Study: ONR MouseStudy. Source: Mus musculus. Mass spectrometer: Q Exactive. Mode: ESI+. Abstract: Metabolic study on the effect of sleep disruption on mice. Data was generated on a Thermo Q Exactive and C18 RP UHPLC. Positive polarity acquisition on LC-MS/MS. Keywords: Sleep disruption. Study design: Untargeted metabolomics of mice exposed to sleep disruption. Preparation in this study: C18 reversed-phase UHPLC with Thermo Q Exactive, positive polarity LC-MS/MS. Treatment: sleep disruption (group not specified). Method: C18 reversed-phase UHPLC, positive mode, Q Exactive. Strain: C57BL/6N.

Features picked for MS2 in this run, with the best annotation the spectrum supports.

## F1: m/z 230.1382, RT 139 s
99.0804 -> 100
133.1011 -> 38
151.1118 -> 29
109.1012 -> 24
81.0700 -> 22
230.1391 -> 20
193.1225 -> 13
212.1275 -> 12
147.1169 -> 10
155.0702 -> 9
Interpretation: The ion is C11H20NO4+. Confidence 0.97.
Annotated peaks: 81.0700: C6H9+ | 99.0804: C6H11O+ | 109.1012: C8H13+ | 151.1118: C10H15O+ (CH5NO3 lost) | 155.0702: C8H11O3+ (C3H9NO lost) | 212.1275: C11H18NO3+ (H2O lost) | 230.1391: C11H20NO4+ (precursor)

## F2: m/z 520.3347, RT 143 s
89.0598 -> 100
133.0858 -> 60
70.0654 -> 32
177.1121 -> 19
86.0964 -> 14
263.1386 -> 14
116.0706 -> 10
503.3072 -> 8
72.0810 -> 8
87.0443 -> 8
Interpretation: The ion is C22H50NO12+. Likely class: Organooxygen compounds. Confidence 0.98.
Annotated peaks: 87.0443: C4H7O2+ | 89.0598: C4H9O2+ | 177.1121: C8H17O4+ | 503.3072: C22H47O12+ (NH3 lost)

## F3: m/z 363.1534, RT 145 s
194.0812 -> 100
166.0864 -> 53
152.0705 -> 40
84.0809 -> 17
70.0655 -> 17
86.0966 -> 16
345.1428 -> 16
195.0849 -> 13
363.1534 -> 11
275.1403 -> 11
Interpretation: C18H23N2O6+; most likely C18H22N2O6 as [M+H]+. No structure assigned. Confidence 0.95.
Annotated peaks: 70.0655: C4H8N+ | 84.0809: C5H10N+ | 86.0966: C5H12N+ | 152.0705: C8H10NO2+ | 166.0864: C9H12NO2+ | 194.0812: C10H12NO3+ | 275.1403: C15H19N2O3+ (C3H4O3 lost) | 345.1428: C18H21N2O5+ (H2O lost) | 363.1534: C18H23N2O6+ (precursor)

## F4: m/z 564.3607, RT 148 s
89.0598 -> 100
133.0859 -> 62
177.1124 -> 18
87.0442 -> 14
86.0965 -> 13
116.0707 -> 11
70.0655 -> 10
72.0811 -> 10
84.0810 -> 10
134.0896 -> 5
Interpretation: The ion is C24H54NO13+. Likely class: Organooxygen compounds. Confidence 1.00.
Annotated peaks: 87.0442: C4H7O2+ | 89.0598: C4H9O2+ | 177.1124: C8H17O4+

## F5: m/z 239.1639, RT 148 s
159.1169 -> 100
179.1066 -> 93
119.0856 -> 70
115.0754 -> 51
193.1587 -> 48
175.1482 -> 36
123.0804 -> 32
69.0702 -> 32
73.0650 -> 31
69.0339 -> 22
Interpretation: The ion is C14H23O3+. Confidence 0.99.
Annotated peaks: 69.0339: C4H5O+ | 69.0702: C5H9+ | 73.0650: C4H9O+ | 115.0754: C6H11O2+ | 119.0856: C9H11+ | 123.0804: C8H11O+ | 159.1169: C12H15+ (C2H8O3 lost) | 175.1482: C13H19+ (CH2O2 + H2O lost) | 179.1066: C11H15O2+ (C3H8O lost) | 193.1587: C13H21O+ (CH2O2 lost)

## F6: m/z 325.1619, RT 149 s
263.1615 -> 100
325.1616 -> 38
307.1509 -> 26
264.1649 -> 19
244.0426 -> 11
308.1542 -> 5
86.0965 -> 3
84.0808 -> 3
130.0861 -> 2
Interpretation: C15H26NaO6+; most likely C15H26O6 as [M+Na]+. No structure assigned. Confidence 0.96.
Annotated peaks: 263.1615: C14H24NaO3+ (CH2O3 lost) | 307.1509: C15H24NaO5+ (H2O lost) | 325.1616: C15H26NaO6+ (precursor)

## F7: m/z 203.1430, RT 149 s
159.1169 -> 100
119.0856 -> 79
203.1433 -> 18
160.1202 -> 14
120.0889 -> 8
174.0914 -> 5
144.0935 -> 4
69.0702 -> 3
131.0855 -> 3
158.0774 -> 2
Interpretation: The ion is C14H19O+. Confidence 0.99.
Annotated peaks: 119.0856: C9H11+ (C5H8O lost) | 159.1169: C12H15+ (C2H4O lost) | 203.1433: C14H19O+ (precursor)

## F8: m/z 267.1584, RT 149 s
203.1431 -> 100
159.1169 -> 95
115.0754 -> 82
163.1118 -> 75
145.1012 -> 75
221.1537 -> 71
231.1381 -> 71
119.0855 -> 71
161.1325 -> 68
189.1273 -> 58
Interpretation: The ion is C15H23O4+. Confidence 1.00.
Annotated peaks: 115.0754: C6H11O2+ | 119.0855: C9H11+ | 145.1012: C11H13+ | 159.1169: C12H15+ | 161.1325: C12H17+ | 163.1118: C11H15O+ | 189.1273: C13H17O+ (C2H6O3 lost) | 203.1431: C14H19O+ (CH2O2 + H2O lost) | 221.1537: C14H21O2+ (CH2O2 lost) | 231.1381: C15H19O2+ (2 H2O lost)

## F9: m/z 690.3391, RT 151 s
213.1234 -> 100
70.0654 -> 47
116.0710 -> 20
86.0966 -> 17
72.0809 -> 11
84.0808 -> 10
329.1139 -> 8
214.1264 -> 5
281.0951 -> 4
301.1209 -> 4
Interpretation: The ion is C30H52N5O11S+. Confidence 0.91.
Annotated peaks: 70.0654: C4H8N+ | 72.0809: C4H10N+ | 84.0808: C5H10N+ | 86.0966: C5H12N+ | 116.0710: C5H10NO2+ | 213.1234: C10H17N2O3+

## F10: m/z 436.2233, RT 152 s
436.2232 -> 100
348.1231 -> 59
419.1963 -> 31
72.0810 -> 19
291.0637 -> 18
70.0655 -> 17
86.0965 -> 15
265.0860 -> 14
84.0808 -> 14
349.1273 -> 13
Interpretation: C25H30N3O4+; most likely C25H29N3O4 as [M+H]+. No structure assigned. Confidence 0.89.
Annotated peaks: 70.0655: C4H8N+ | 72.0810: C4H10N+ | 84.0808: C5H10N+ | 86.0965: C5H12N+ | 265.0860: C17H13O3+ | 348.1231: C21H18NO4+ (C4H12N2 lost) | 419.1963: C25H27N2O4+ (NH3 lost) | 436.2232: C25H30N3O4+ (precursor)
Ranked candidates for C25H29N3O4 [M+H]+: 0.22 Cadabicine, O=C1C=Cc2ccc(O)c(c2)Oc2ccc(cc2)C=CC(=O)NCCCNCCCCN1 | 0.06 O=C1C=Cc2ccc(cc2)Oc2cc(ccc2O)C=CC(=O)NCCCNCCCCN1 (in silico) | 0.72 not listed

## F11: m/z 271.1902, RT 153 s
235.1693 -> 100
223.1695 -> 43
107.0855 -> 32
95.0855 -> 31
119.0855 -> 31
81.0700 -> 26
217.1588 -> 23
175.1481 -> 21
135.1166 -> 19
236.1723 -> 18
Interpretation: C15H27O4+; most likely C15H26O4 as [M+H]+. No structure assigned. Confidence 0.90.
Annotated peaks: 81.0700: C6H9+ | 95.0855: C7H11+ | 107.0855: C8H11+ | 119.0855: C9H11+ | 135.1166: C10H15+ | 175.1481: C13H19+ (C2H8O4 lost) | 217.1588: C15H21O+ (3 H2O lost) | 223.1695: C14H23O2+ (CH4O2 lost) | 235.1693: C15H23O2+ (2 H2O lost)
Ranked candidates for C15H26O4 [M+H]+: 0.05 CC1CCC2C(C)(C)CC(C)(CO)C2(O)C1C(=O)O | 0.05 CC1(CO)C(O)CCC2(C)C1CCCC21OCCO1 | 0.90 not listed

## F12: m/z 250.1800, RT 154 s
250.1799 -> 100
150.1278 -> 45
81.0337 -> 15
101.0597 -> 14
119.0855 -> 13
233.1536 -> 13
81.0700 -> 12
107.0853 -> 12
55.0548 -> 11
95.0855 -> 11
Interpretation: C15H24NO2+; most likely C15H23NO2 as [M+H]+. No structure assigned. Confidence 0.85.
Annotated peaks: 55.0548: C4H7+ | 81.0337: C5H5O+ | 81.0700: C6H9+ | 95.0855: C7H11+ | 101.0597: C5H9O2+ | 107.0853: C8H11+ | 119.0855: C9H11+ | 150.1278: C10H16N+ | 233.1536: C15H21O2+ (NH3 lost) | 250.1799: C15H24NO2+ (precursor)
Ranked candidates for C15H20O2 [M+NH4]+: 0.15 C=C1C(=O)OC2CC3(C)CCCC(=C)C3CC12 | 0.85 not listed

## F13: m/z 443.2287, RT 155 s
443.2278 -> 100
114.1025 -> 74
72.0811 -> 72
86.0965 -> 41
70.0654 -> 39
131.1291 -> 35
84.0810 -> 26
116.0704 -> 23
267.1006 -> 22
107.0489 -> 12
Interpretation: C23H31N4O5+; most likely C23H30N4O5 as [M+H]+. No structure assigned. Confidence 0.94.
Annotated peaks: 70.0654: C4H8N+ | 72.0811: C4H10N+ | 84.0810: C5H10N+ | 86.0965: C5H12N+ | 107.0489: C7H7O+ | 114.1025: C5H12N3+ | 116.0704: C5H10NO2+ | 131.1291: C5H15N4+ | 267.1006: C17H15O3+ | 443.2278: C23H31N4O5+ (precursor)

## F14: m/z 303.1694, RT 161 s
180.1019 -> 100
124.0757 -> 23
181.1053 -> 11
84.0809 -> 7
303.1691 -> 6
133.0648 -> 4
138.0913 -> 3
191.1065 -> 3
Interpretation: Tentative composition C17H23N2O3+. Confidence 0.53.
Annotated peaks: 84.0809: C5H10N+ | 124.0757: C7H10NO+ | 133.0648: C9H9O+ | 180.1019: C10H14NO2+ | 303.1691: C17H23N2O3+ (precursor)

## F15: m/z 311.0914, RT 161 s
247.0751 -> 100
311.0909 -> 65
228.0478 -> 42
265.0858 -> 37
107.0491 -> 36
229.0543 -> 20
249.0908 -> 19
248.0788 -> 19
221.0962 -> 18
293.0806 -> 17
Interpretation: The ion is C18H15O5+. Confidence 0.99.
Annotated peaks: 107.0491: C7H7O+ | 221.0962: C16H13O+ (C2H2O4 lost) | 247.0751: C17H11O2+ (CH2O2 + H2O lost) | 249.0908: C17H13O2+ (CH2O3 lost) | 265.0858: C17H13O3+ (CH2O2 lost) | 293.0806: C18H13O4+ (H2O lost) | 311.0909: C18H15O5+ (precursor)

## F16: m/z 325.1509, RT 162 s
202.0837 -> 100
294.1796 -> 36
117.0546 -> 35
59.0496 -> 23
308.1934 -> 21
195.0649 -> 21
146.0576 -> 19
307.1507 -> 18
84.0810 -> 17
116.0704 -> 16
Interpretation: The ion is C17H22N2NaO3+. Another ion of the same compound would help confirm this. Confidence 0.93.
Annotated peaks: 59.0496: C3H7O+ | 84.0810: C5H10N+ | 116.0704: C5H10NO2+ | 117.0546: C5H9O3+ | 146.0576: C7H9NNaO+ | 195.0649: C11H10NNaO+• | 202.0837: C10H13NNaO2+

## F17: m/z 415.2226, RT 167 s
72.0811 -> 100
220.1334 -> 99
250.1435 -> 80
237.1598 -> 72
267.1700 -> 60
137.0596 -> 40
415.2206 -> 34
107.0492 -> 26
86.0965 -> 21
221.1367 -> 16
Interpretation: C23H31N2O5+; most likely C23H30N2O5 as [M+H]+. No structure assigned. Likely class: Phenols. Confidence 0.99.
Annotated peaks: 72.0811: C4H10N+ | 86.0965: C5H12N+ | 107.0492: C7H7O+ | 137.0596: C8H9O2+ | 220.1334: C13H18NO2+ | 237.1598: C13H21N2O2+ | 250.1435: C14H20NO3+ | 267.1700: C14H23N2O3+ | 415.2206: C23H31N2O5+ (precursor)
Ranked candidates for C23H30N2O5 [M+H]+: 0.21 COc1cc(CCC(=O)NCCCCNC(=O)CCc2ccc(O)cc2)ccc1O (in silico) | 0.79 not listed

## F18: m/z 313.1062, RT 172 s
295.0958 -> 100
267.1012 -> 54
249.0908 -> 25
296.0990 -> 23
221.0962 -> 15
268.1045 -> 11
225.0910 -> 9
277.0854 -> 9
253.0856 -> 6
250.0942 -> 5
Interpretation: C18H17O5+; most likely C18H16O5 as [M+H]+. No structure assigned. Confidence 0.89.
Annotated peaks: 221.0962: C16H13O+ (C2H4O4 lost) | 225.0910: C15H13O2+ (C3H4O3 lost) | 249.0908: C17H13O2+ (CH2O2 + H2O lost) | 253.0856: C16H13O3+ (C2H4O2 lost) | 267.1012: C17H15O3+ (CH2O2 lost) | 277.0854: C18H13O3+ (2 H2O lost) | 295.0958: C18H15O4+ (H2O lost)

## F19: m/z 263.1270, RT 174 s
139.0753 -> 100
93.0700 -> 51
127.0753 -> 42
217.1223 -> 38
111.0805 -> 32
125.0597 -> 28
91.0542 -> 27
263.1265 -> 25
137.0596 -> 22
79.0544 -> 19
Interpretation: The ion is C15H19O4+. Confidence 1.00.
Annotated peaks: 79.0544: C6H7+ | 91.0542: C7H7+ | 93.0700: C7H9+ | 111.0805: C7H11O+ | 125.0597: C7H9O2+ | 127.0753: C7H11O2+ | 137.0596: C8H9O2+ | 139.0753: C8H11O2+ | 217.1223: C14H17O2+ (CH2O2 lost) | 263.1265: C15H19O4+ (precursor)

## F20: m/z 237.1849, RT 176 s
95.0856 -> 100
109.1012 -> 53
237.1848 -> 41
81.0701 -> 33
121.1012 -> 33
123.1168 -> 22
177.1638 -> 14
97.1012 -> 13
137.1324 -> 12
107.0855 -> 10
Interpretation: C15H25O2+; most likely C15H24O2 as [M+H]+. No structure assigned. Confidence 0.87.
Annotated peaks: 81.0701: C6H9+ | 95.0856: C7H11+ | 97.1012: C7H13+ | 107.0855: C8H11+ | 109.1012: C8H13+ | 123.1168: C9H15+ | 137.1324: C10H17+ | 177.1638: C13H21+ (C2H4O2 lost) | 237.1848: C15H25O2+ (precursor)

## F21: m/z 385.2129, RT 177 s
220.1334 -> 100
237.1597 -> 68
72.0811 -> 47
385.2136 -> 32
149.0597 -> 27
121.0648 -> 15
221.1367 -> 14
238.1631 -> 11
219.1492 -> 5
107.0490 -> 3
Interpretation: The ion is C22H29N2O4+. Confidence 0.98.
Annotated peaks: 72.0811: C4H10N+ | 121.0648: C8H9O+ | 149.0597: C9H9O2+ | 219.1492: C13H19N2O+ | 220.1334: C13H18NO2+ | 237.1597: C13H21N2O2+ | 385.2136: C22H29N2O4+ (precursor)

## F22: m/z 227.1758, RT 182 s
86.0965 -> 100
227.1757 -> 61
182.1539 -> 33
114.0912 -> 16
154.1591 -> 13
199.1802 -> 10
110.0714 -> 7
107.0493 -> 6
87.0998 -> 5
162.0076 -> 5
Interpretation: C12H23N2O2+; most likely C12H22N2O2 as [M+H]+. No structure assigned. Likely class: Carboxylic acids and derivatives. Confidence 0.95.
Annotated peaks: 86.0965: C5H12N+ | 107.0493: C7H7O+ | 114.0912: C6H12NO+ | 154.1591: C10H20N+ (C2H3NO2 lost) | 182.1539: C11H20NO+ (CH3NO lost) | 199.1802: C11H23N2O+ (CO lost) | 227.1757: C12H23N2O2+ (precursor)
Ranked candidates for C12H22N2O2 [M+H]+: 0.51 Cyclo(L-leucyl-leucyl), CC(C)CC1NC(=O)C(CC(C)C)NC1=O | 0.04 Cyclo-(Leu-Ile), CCC(C)C1N=C(O)C(CC(C)C)N=C1O | 0.45 not listed

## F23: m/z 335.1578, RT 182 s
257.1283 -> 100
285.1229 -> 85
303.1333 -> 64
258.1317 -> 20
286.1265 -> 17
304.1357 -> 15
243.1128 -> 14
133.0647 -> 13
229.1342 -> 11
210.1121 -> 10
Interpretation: C17H23N2O5+; most likely C17H22N2O5 as [M+H]+. No structure assigned. Confidence 0.96.
Annotated peaks: 133.0647: C9H9O+ | 210.1121: C11H16NO3+ | 229.1342: C14H17N2O+ | 243.1128: C14H15N2O2+ (C3H8O3 lost) | 257.1283: C15H17N2O2+ (C2H6O3 lost) | 285.1229: C16H17N2O3+ (CH6O2 lost) | 303.1333: C16H19N2O4+ (CH4O lost)

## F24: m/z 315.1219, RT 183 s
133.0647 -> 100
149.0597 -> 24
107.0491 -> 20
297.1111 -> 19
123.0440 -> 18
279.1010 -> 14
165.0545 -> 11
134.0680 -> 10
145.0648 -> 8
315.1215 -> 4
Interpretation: The ion is C18H19O5+. Likely class: Furanoid lignans. Confidence 1.00.
Annotated peaks: 107.0491: C7H7O+ | 123.0440: C7H7O2+ | 133.0647: C9H9O+ | 145.0648: C10H9O+ | 149.0597: C9H9O2+ | 165.0545: C9H9O3+ | 279.1010: C18H15O3+ (2 H2O lost) | 297.1111: C18H17O4+ (H2O lost) | 315.1215: C18H19O5+ (precursor)

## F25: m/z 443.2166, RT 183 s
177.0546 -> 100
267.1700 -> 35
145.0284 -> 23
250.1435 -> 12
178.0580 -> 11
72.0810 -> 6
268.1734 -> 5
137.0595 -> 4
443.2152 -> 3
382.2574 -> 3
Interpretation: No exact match. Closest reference: Diferuloyl putrescine, COc1cc(C=CC(=O)NCCCCNC(=O)C=Cc2ccc(O)c(OC)c2)ccc1O ([M+H]+ 441.2020), shifted by +2.0157 (+H2). Formula C24H30N2O6, [M+H]+. Suggests two more hydrogens (a reduced form). The scaffold is a hypothesis.
Annotated peaks: 145.0284: C9H5O2+ | 177.0546: C10H9O3+ | 250.1435: C14H20NO3+ | 267.1700: C14H23N2O3+ | 443.2152: C24H31N2O6+ (precursor)

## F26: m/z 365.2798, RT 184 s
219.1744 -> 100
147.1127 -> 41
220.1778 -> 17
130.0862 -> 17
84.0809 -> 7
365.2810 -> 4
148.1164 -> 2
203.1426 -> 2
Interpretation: C21H37N2O3+; most likely C21H36N2O3 as [M+H]+. No structure assigned. Likely class: Carboxylic acids and derivatives. Confidence 0.99.
Annotated peaks: 84.0809: C5H10N+ | 130.0862: C6H12NO2+ | 147.1127: C6H15N2O2+ | 219.1744: C15H23O+ | 365.2810: C21H37N2O3+ (precursor)
Ranked candidates for C21H36N2O3 [M+H]+: 0.20 CC(C)(C)c1cc(CNCCCCC(N)C(=O)O)cc(C(C)(C)C)c1O (in silico) | 0.80 not listed

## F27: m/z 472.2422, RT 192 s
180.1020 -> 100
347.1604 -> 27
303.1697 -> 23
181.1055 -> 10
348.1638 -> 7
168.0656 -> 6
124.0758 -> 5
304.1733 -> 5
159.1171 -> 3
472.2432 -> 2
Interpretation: Unassigned.

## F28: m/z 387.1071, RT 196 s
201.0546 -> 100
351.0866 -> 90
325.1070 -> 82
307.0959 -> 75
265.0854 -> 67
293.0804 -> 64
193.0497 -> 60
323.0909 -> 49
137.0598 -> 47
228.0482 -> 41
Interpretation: The ion is C20H19O8+. Confidence 1.00.
Annotated peaks: 137.0598: C8H9O2+ | 193.0497: C10H9O4+ | 201.0546: C12H9O3+ | 265.0854: C17H13O3+ | 293.0804: C18H13O4+ (C2H6O4 lost) | 307.0959: C19H15O4+ (CH4O4 lost) | 323.0909: C19H15O5+ (CH2O2 + H2O lost) | 325.1070: C19H17O5+ (CH2O3 lost) | 351.0866: C20H15O6+ (2 H2O lost)

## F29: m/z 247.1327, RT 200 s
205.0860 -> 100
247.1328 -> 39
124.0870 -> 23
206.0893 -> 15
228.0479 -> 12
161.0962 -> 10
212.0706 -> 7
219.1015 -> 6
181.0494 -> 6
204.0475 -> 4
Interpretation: The ion is C15H19O3+. Confidence 1.00.
Annotated peaks: 161.0962: C11H13O+ (C4H6O2 lost) | 205.0860: C12H13O3+ (C3H6 lost) | 219.1015: C13H15O3+ (C2H4 lost) | 247.1328: C15H19O3+ (precursor)

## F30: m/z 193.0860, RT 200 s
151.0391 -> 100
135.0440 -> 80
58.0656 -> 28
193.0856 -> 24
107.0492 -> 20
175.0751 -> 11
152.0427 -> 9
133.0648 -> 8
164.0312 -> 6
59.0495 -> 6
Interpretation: The ion is C11H13O3+. Confidence 1.00.
Annotated peaks: 59.0495: C3H7O+ | 107.0492: C7H7O+ (C4H6O2 lost) | 133.0648: C9H9O+ (C2H4O2 lost) | 135.0440: C8H7O2+ (C3H6O lost) | 151.0391: C8H7O3+ (C3H6 lost) | 175.0751: C11H11O2+ (H2O lost) | 193.0856: C11H13O3+ (precursor)
